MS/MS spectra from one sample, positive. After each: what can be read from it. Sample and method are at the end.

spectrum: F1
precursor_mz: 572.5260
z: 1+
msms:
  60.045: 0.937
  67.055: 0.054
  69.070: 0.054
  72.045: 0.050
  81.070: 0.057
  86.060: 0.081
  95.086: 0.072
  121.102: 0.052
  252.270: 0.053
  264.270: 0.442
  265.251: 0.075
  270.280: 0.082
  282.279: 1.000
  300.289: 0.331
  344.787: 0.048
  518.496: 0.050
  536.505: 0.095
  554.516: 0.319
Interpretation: C34H70NO5+; most likely C34H69NO5 as [M+H]+. No structure assigned. Class: Sphingolipids. Confidence 0.98. Eluted at 551 s.

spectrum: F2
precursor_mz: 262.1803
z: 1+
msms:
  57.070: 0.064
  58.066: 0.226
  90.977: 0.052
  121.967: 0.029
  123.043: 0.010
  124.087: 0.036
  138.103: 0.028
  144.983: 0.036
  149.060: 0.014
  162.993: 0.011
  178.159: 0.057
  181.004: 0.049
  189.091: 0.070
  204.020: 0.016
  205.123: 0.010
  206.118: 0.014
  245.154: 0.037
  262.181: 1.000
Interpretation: Ion formula C16H24NO2+; adduct and structure open. Confidence 1.00. Eluted at 707 s.

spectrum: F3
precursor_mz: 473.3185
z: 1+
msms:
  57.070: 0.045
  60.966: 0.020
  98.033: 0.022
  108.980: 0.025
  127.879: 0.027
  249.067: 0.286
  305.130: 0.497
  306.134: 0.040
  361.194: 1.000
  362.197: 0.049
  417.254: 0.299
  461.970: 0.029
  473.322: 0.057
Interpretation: C29H46O3P+; most likely C29H45O3P as [M+H]+. No structure assigned. Class: Benzene and substituted derivatives. Confidence 0.93. Eluted at 543 s.
Ranked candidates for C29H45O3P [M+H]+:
  0.25 CC(C)(C)c1ccc(OP(C)(=O)Oc2ccc(C(C)(C)C)cc2C(C)(C)C)c(C(C)(C)C)c1
  0.14 bis(2,4-ditert-butylphenyl) methyl phosphite, COP(Oc1ccc(C(C)(C)C)cc1C(C)(C)C)Oc1ccc(C(C)(C)C)cc1C(C)(C)C
  0.11 Cc1cc(C(C)(C)C)c(OP(O)Oc2ccc(C(C)(C)C)cc2C(C)(C)C)c(C(C)(C)C)c1
  0.50 none of these

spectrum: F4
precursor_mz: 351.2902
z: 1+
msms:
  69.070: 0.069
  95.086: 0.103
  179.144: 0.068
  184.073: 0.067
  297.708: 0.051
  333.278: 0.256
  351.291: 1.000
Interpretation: Ion formula C22H39O3+; adduct and structure open. Confidence 0.98. Eluted at 511 s.
Ranked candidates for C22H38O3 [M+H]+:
  0.16 3,4-Dimethyl-5-pentyl-2-furanundecanoic acid, CCCCCc1oc(CCCCCCCCCCC(=O)O)c(C)c1C
  0.11 11-(5-heptylfuran-2-yl)undecanoic acid, CCCCCCCc1ccc(CCCCCCCCCCC(=O)O)o1
  0.09 C=CC(C)CCC1OC2(CCC1C)CCC(C)C(C(C)CCC=O)O2
  0.09 13-(3,4-dimethyl-5-propylfuran-2-yl)-tridecanoic acid, CCCc1oc(CCCCCCCCCCCCC(=O)O)c(C)c1C
  0.07 2-(1-hydroxyhexadecylidene)cyclohexane-1,3-dione, CCCCCCCCCCCCCCCC(O)=C1C(=O)CCCC1=O
  0.48 none of these

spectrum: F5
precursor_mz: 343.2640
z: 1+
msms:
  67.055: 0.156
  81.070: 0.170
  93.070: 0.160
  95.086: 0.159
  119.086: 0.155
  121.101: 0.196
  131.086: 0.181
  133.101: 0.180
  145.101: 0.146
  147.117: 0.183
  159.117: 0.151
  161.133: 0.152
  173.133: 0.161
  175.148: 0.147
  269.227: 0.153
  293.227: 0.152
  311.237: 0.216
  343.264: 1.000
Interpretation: Ion C23H35O2+; neutral C23H34O2, RDBE 7; structure open. Eluted at 515 s.

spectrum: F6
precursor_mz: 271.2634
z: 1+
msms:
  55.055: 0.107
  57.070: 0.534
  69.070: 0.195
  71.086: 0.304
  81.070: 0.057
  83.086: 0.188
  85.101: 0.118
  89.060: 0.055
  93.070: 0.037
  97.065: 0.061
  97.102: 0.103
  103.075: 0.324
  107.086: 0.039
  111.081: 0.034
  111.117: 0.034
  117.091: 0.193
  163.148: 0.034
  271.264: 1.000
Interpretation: C17H35O2+; most likely C17H34O2 as [M+H]+. No structure assigned. Class: Fatty Acyls. Confidence 0.97. Eluted at 549 s.
Ranked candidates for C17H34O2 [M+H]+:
  0.38 Methyl hexadecanoate, CCCCCCCCCCCCCCCC(=O)OC
  0.62 none of these

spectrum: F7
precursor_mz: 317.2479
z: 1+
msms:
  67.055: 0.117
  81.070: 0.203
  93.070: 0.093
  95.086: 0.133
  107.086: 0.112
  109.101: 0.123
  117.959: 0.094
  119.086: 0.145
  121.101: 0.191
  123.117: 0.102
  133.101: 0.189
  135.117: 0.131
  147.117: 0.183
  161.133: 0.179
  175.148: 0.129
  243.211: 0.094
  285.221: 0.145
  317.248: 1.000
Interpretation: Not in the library, but it fragments like FA 20:5 ethyl ester offset by -14.0157 = -CH2. So [M+H]+ of C21H32O2. Suggests one CH2 fewer (demethylated form or lower homolog). The scaffold is a hypothesis. Eluted at 502 s.

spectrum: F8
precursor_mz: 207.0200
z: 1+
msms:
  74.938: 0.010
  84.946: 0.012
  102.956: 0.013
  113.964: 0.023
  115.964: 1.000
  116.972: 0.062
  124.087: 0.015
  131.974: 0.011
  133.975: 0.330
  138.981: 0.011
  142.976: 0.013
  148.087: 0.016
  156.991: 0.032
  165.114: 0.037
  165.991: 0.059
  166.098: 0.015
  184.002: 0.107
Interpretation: Unknown. Eluted at 543 s.

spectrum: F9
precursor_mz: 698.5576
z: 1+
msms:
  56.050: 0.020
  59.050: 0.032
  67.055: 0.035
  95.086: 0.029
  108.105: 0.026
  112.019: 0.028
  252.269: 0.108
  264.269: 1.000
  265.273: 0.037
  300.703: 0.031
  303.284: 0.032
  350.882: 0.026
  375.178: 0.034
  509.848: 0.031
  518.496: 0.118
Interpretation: Head-group and chain ions give hexosylceramide: HexCer 18:1;O2/16:1, C40H75NO8, [M+H]+. Eluted at 570 s.

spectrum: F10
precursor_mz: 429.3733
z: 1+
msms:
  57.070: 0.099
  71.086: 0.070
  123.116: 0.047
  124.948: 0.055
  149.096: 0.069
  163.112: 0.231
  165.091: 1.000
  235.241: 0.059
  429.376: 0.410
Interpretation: Ion formula C29H49O2+; adduct and structure open. Confidence 0.98. Eluted at 584 s.
Ranked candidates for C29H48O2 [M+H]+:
  0.26 Cc1c(C)c2c(c(C)c1O)CCC(C)(C=CCC(C)CCCC(C)CCCC(C)C)O2
  0.74 none of these

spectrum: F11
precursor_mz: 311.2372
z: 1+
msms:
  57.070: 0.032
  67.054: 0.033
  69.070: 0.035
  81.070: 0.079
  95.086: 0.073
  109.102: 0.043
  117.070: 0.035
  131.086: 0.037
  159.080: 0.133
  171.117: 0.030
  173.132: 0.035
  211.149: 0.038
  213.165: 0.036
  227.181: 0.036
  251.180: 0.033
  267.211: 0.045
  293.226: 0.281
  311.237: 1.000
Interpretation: Ion formula C22H31O+; adduct and structure open. May be an in-source fragment. Confidence 0.99. Eluted at 515 s.

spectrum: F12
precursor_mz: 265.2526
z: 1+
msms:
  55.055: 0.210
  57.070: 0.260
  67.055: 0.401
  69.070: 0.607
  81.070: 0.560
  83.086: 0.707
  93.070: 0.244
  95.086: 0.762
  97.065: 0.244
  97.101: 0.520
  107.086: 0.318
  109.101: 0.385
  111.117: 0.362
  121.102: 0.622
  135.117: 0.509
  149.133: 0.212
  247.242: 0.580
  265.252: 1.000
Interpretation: Ion formula C18H33O+; adduct and structure open. Class: Fatty Acyls. Confidence 1.00. Eluted at 552 s.

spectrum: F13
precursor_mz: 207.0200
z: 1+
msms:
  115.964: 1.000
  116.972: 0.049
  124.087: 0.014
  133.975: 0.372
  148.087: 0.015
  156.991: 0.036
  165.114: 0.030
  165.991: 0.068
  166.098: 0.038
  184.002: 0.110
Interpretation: Unassigned. Eluted at 573 s.

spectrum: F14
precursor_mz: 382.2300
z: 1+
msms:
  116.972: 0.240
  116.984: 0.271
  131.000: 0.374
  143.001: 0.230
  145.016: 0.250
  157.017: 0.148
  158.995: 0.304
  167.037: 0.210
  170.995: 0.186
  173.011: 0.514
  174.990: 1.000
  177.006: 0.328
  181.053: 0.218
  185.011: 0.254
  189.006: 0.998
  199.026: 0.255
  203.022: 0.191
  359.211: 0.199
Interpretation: No confident match or formula. Eluted at 529 s.

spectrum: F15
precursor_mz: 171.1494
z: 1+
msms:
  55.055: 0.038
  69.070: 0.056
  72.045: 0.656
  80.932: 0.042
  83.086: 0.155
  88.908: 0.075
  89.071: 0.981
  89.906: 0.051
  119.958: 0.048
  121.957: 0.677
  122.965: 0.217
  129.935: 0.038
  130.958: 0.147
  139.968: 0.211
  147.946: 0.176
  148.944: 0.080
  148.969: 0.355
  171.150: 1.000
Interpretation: C9H19N2O+; most likely C9H18N2O as [M+H]+. No structure assigned. Confidence 0.98. Eluted at 539 s.
Ranked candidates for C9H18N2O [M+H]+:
  0.49 3-Cyclohexyl-1,1-dimethylurea, CN(C)C(=O)NC1CCCCC1
  0.51 none of these

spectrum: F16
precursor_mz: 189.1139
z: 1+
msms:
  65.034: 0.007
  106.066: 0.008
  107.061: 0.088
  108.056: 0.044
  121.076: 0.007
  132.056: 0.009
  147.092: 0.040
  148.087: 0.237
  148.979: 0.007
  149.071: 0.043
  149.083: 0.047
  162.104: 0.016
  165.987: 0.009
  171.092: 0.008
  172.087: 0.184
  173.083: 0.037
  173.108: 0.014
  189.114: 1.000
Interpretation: Ion formula C10H13N4+; adduct and structure open. Confidence 1.00. Eluted at 708 s.

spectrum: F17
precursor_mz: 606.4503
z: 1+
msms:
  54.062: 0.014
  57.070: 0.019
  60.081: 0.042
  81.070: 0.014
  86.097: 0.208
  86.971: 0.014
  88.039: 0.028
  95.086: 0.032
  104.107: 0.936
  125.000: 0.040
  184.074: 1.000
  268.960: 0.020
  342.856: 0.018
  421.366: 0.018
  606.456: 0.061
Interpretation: Fragments are those of a lysophosphatidylcholine. Mass fits LPC 24:1, C32H64NO7P, as [M+H]+. The chain is known only by its carbons and double bonds. Eluted at 503 s.

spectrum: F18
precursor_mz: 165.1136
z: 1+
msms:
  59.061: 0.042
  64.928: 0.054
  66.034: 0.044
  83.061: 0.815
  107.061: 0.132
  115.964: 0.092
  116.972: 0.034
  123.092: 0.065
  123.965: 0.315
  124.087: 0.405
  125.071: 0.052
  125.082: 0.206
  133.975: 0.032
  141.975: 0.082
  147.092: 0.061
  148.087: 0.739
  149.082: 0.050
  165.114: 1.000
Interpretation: Ion formula C8H13N4+; adduct and structure open. Confidence 1.00. Eluted at 706 s.

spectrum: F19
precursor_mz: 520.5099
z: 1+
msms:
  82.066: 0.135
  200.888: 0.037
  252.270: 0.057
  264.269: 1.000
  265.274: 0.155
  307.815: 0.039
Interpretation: Lipid: Cer 18:1;O2/16:0 (C34H67NO3, [M+H-H2O]+). Eluted at 623 s.

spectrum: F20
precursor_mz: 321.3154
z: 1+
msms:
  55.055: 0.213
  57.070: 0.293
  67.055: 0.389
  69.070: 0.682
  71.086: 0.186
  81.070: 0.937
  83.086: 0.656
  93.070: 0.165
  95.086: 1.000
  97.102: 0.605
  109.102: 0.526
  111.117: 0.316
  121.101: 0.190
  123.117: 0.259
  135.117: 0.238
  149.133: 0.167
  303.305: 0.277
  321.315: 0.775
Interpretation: Ion formula C22H41O+; adduct and structure open. Class: Fatty Acyls. Confidence 1.00. Eluted at 541 s.

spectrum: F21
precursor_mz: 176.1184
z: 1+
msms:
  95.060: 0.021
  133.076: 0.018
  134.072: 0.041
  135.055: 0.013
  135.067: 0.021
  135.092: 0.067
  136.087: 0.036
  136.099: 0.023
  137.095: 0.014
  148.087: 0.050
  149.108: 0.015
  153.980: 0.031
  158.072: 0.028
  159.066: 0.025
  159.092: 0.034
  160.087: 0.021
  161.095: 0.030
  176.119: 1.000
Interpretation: Ion formula C10H14N3+; adduct and structure open. Confidence 0.99. Eluted at 707 s.

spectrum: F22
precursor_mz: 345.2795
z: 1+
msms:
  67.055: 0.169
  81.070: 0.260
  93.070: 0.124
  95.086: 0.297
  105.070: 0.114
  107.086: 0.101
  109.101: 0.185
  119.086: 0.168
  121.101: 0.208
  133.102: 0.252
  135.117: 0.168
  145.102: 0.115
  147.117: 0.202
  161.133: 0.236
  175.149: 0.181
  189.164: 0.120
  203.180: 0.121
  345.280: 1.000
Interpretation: Ion formula C23H37O2+; adduct and structure open. Confidence 1.00. Eluted at 528 s.

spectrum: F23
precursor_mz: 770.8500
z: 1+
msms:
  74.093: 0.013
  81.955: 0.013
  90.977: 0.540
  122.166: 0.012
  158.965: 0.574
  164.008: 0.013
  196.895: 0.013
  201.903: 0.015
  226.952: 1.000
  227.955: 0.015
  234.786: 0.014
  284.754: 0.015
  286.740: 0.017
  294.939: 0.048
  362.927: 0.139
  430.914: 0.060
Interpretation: No confident match or formula. Eluted at 707 s.

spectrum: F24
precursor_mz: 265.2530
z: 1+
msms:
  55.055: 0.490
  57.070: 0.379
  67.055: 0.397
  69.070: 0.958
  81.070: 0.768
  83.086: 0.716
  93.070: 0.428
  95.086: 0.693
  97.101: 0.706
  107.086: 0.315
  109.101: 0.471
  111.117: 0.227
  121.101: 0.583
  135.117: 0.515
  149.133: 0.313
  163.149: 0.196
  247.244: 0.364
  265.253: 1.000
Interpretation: [M+H-H2O]+ of FA 18:1, C18H34O2; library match, given at the level the spectrum supports. Eluted at 499 s.

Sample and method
Source: Mus musculus
Mass spectrometer: Q Exactive
Sample: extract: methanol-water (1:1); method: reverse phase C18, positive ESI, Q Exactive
Dataset: ABX 3D Mouse Plates 1-16
